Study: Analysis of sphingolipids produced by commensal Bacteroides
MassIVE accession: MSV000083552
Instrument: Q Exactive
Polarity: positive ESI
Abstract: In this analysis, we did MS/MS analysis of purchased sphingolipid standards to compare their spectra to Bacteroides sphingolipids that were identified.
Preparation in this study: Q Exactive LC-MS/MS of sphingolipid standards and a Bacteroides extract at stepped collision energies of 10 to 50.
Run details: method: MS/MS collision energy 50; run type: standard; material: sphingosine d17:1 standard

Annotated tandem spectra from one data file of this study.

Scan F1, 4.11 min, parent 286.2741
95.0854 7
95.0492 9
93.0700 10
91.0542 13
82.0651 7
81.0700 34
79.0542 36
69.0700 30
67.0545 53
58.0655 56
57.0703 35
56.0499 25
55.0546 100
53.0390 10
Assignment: C17H36NO2+; most likely C17H35NO2 as [M+H]+. No structure assigned.
Annotated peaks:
  53.0390 C4H5+
  55.0546 C4H7+
  56.0499 C3H6N+
  57.0703 C4H9+
  58.0655 C3H8N+
  67.0545 C5H7+
  69.0700 C5H9+
  79.0542 C6H7+
  81.0700 C6H9+
  82.0651 C5H8N+
  91.0542 C7H7+
  93.0700 C7H9+
  95.0492 C6H7O+
  95.0854 C7H11+

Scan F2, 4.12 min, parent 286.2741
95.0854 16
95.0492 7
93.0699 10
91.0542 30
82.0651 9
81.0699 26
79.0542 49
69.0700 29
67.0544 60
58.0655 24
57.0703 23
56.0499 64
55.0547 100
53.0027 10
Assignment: C17H36NO2+; most likely C17H35NO2 as [M+H]+. No structure assigned.
Annotated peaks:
  53.0027 C3HO+
  55.0547 C4H7+
  56.0499 C3H6N+
  57.0703 C4H9+
  58.0655 C3H8N+
  67.0544 C5H7+
  69.0700 C5H9+
  79.0542 C6H7+
  81.0699 C6H9+
  82.0651 C5H8N+
  91.0542 C7H7+
  93.0699 C7H9+
  95.0492 C6H7O+
  95.0854 C7H11+

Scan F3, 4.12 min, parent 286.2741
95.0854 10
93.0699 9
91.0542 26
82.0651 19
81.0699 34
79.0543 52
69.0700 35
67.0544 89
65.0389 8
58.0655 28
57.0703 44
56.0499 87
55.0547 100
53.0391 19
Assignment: C17H36NO2+; most likely C17H35NO2 as [M+H]+. No structure assigned.
Annotated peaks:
  53.0391 C4H5+
  55.0547 C4H7+
  56.0499 C3H6N+
  57.0703 C4H9+
  58.0655 C3H8N+
  65.0389 C5H5+
  67.0544 C5H7+
  69.0700 C5H9+
  79.0543 C6H7+
  81.0699 C6H9+
  82.0651 C5H8N+
  91.0542 C7H7+
  93.0699 C7H9+
  95.0854 C7H11+

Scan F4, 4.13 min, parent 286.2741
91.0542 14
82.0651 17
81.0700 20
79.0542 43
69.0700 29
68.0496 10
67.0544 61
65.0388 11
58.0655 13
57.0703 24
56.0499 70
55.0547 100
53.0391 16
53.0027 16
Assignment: C17H36NO2+; most likely C17H35NO2 as [M+H]+. No structure assigned.
Annotated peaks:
  53.0027 C3HO+
  53.0391 C4H5+
  55.0547 C4H7+
  56.0499 C3H6N+
  57.0703 C4H9+
  58.0655 C3H8N+
  65.0388 C5H5+
  67.0544 C5H7+
  68.0496 C4H6N+
  69.0700 C5H9+
  79.0542 C6H7+
  81.0700 C6H9+
  82.0651 C5H8N+
  91.0542 C7H7+

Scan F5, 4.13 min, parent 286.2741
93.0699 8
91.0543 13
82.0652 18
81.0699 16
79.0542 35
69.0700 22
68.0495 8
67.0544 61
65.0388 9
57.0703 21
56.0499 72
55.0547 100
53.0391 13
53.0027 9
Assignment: C17H36NO2+; most likely C17H35NO2 as [M+H]+. No structure assigned.
Annotated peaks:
  53.0027 C3HO+
  53.0391 C4H5+
  55.0547 C4H7+
  56.0499 C3H6N+
  57.0703 C4H9+
  65.0388 C5H5+
  67.0544 C5H7+
  68.0495 C4H6N+
  69.0700 C5H9+
  79.0542 C6H7+
  81.0699 C6H9+
  82.0652 C5H8N+
  91.0543 C7H7+
  93.0699 C7H9+

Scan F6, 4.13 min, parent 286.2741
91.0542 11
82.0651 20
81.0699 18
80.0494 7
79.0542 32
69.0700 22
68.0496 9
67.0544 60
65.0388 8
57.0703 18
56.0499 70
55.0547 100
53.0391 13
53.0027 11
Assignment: C17H36NO2+; most likely C17H35NO2 as [M+H]+. No structure assigned.
Annotated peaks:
  53.0027 C3HO+
  53.0391 C4H5+
  55.0547 C4H7+
  56.0499 C3H6N+
  57.0703 C4H9+
  65.0388 C5H5+
  67.0544 C5H7+
  68.0496 C4H6N+
  69.0700 C5H9+
  79.0542 C6H7+
  80.0494 C5H6N+
  81.0699 C6H9+
  82.0651 C5H8N+
  91.0542 C7H7+

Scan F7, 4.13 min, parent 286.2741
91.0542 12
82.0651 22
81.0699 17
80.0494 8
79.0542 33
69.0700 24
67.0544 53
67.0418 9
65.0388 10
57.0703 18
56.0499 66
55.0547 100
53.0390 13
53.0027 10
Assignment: C17H36NO2+; most likely C17H35NO2 as [M+H]+. No structure assigned.
Annotated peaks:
  53.0027 C3HO+
  53.0390 C4H5+
  55.0547 C4H7+
  56.0499 C3H6N+
  57.0703 C4H9+
  65.0388 C5H5+
  67.0544 C5H7+
  69.0700 C5H9+
  79.0542 C6H7+
  80.0494 C5H6N+
  81.0699 C6H9+
  82.0651 C5H8N+
  91.0542 C7H7+

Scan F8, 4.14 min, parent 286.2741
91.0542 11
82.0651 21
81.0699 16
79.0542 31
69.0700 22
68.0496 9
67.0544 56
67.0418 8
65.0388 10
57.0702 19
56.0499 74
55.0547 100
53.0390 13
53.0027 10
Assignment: C17H36NO2+; most likely C17H35NO2 as [M+H]+. No structure assigned.
Annotated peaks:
  53.0027 C3HO+
  53.0390 C4H5+
  55.0547 C4H7+
  56.0499 C3H6N+
  57.0702 C4H9+
  65.0388 C5H5+
  67.0544 C5H7+
  68.0496 C4H6N+
  69.0700 C5H9+
  79.0542 C6H7+
  81.0699 C6H9+
  82.0651 C5H8N+
  91.0542 C7H7+

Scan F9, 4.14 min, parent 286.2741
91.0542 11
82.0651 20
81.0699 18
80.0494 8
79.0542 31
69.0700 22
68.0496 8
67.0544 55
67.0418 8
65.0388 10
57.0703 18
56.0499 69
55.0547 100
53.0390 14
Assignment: C17H36NO2+; most likely C17H35NO2 as [M+H]+. No structure assigned.
Annotated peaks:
  53.0390 C4H5+
  55.0547 C4H7+
  56.0499 C3H6N+
  57.0703 C4H9+
  65.0388 C5H5+
  67.0544 C5H7+
  68.0496 C4H6N+
  69.0700 C5H9+
  79.0542 C6H7+
  80.0494 C5H6N+
  81.0699 C6H9+
  82.0651 C5H8N+
  91.0542 C7H7+

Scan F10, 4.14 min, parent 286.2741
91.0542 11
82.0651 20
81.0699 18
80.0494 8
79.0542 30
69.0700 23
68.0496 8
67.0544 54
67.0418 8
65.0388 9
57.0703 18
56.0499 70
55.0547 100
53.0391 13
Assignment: C17H36NO2+; most likely C17H35NO2 as [M+H]+. No structure assigned.
Annotated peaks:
  53.0391 C4H5+
  55.0547 C4H7+
  56.0499 C3H6N+
  57.0703 C4H9+
  65.0388 C5H5+
  67.0544 C5H7+
  68.0496 C4H6N+
  69.0700 C5H9+
  79.0542 C6H7+
  80.0494 C5H6N+
  81.0699 C6H9+
  82.0651 C5H8N+
  91.0542 C7H7+

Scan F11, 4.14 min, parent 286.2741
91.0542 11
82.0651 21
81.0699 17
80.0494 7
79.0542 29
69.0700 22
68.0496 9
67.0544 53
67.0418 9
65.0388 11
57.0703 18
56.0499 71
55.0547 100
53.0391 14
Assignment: C17H36NO2+; most likely C17H35NO2 as [M+H]+. No structure assigned.
Annotated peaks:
  53.0391 C4H5+
  55.0547 C4H7+
  56.0499 C3H6N+
  57.0703 C4H9+
  65.0388 C5H5+
  67.0544 C5H7+
  68.0496 C4H6N+
  69.0700 C5H9+
  79.0542 C6H7+
  80.0494 C5H6N+
  81.0699 C6H9+
  82.0651 C5H8N+
  91.0542 C7H7+

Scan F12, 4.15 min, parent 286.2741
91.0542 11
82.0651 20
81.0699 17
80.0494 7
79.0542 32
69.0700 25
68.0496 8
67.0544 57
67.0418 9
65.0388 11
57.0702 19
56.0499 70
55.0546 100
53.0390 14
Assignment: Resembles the [M+H]+ spectrum of SPB 18:1;O2 (m/z 300.2897); the precursor differs by -CH2. So [M+H]+ of C17H35NO2. Most simply one CH2 fewer (demethylated form or lower homolog), position undetermined. The formula is firmer than the structure.
Annotated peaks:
  53.0390 C4H5+
  55.0546 C4H7+
  56.0499 C3H6N+
  57.0702 C4H9+
  65.0388 C5H5+
  67.0544 C5H7+
  68.0496 C4H6N+
  69.0700 C5H9+
  79.0542 C6H7+
  80.0494 C5H6N+
  81.0699 C6H9+
  82.0651 C5H8N+
  91.0542 C7H7+
